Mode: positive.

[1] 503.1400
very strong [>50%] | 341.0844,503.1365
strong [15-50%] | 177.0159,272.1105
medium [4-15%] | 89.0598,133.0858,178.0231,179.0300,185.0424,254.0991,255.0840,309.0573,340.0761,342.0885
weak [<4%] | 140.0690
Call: Ion C19H28NaO14+, likely [M+Na]+ of C19H28O14; structure open. Retention time: 26 s.
Fragment ions: m/z 89.0598 C4H9O2+; m/z 133.0858 C6H13O3+; m/z 177.0159 C7H6NaO4+; m/z 185.0424 C6H10NaO5+; m/z 255.0840 C10H16NaO6+; m/z 309.0573 C12H14NaO8+; m/z 340.0761 C13H17NaO9+•; m/z 341.0844 C13H18NaO9+; m/z 503.1365 C19H28NaO14+ precursor
Structure candidates for C19H28O14 [M+Na]+, most likely first: COc1cc(O)cc(OC2OC(CO)C(O)C(O)C2O)c1OC1OC(CO)C(O)C(O)C1O (in silico), p=0.11; COc1c(OC2OC(CO)C(O)C(O)C2O)ccc(OC2OC(CO)C(O)C(O)C2O)c1O (in silico), p=0.04; COc1cc(OC2OC(CO)C(O)C(O)C2O)cc(O)c1OC1OC(CO)C(O)C(O)C1O (in silico), p=0.04; something else, p=0.81

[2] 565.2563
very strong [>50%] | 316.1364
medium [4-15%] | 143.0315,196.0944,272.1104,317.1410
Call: No annotation. Retention time: 25 s.

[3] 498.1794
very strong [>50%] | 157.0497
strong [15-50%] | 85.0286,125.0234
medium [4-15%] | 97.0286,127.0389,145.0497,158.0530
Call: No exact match. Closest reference: Orcinol gentiobioside, Cc1cc(O)cc(OC2OC(COC3OC(CO)C(O)C(O)C3O)C(O)C(O)C2O)c1 ([M+NH4]+ 466.1919), shifted by +31.9898 (+O2). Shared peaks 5, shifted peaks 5. So [M+NH4]+ of C19H28O14. The scaffold is a hypothesis. Retention time: 29 s.
Fragment ions: m/z 85.0286 C4H5O2+; m/z 97.0286 C5H5O2+; m/z 127.0389 C6H7O3+; m/z 145.0497 C6H9O4+; m/z 157.0497 C7H9O4+

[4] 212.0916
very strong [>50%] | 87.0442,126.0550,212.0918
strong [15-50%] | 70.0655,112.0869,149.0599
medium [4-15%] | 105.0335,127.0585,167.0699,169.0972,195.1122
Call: Composition C10H14NO4+; not identified further. Class: Pyridines and derivatives. Retention time: 27 s.
Fragment ions: m/z 70.0655 C4H8N+; m/z 87.0442 C4H7O2+; m/z 105.0335 C7H5O+; m/z 126.0550 C6H8NO2+ (C4H6O2 lost); m/z 149.0599 C9H9O2+ (CH5NO2 lost); m/z 167.0699 C9H11O3+ (CH3NO lost); m/z 212.0918 C10H14NO4+ precursor
Structure candidates for C10H13NO4 [M+H]+, most likely first: 4-(3-hydroxy-2-methyl-4-oxo-1-pyridinyl)butanoic acid, Cc1c(O)c(=O)ccn1CCCC(=O)O, p=0.27; something else, p=0.73

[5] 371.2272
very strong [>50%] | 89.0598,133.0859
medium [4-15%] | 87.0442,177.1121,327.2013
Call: C16H34O9, seen as [M+H]+; assigned to Octaethylene glycol, OCCOCCOCCOCCOCCOCCOCCOCCO. Retention time: 24 s.
Fragment ions: m/z 87.0442 C4H7O2+; m/z 89.0598 C4H9O2+ (*CCOCCO); m/z 133.0859 C6H13O3+ (*CCOCCOCCO); m/z 177.1121 C8H17O4+ (*CCOCCOCCOCCO); m/z 327.2013 C14H31O8+ (C2H4O lost)
Structure candidates for C16H34O9 [M+H]+, most likely first: Octaethylene glycol, OCCOCCOCCOCCOCCOCCOCCOCCO, p=0.91; something else, p=0.09

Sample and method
Source: Homo sapiens
MS platform: Q Exactive
Sample metadata: extract: ethanol-water (9:1); method: C18 reverse phase, positive ESI, Q Exactive; time: day 2
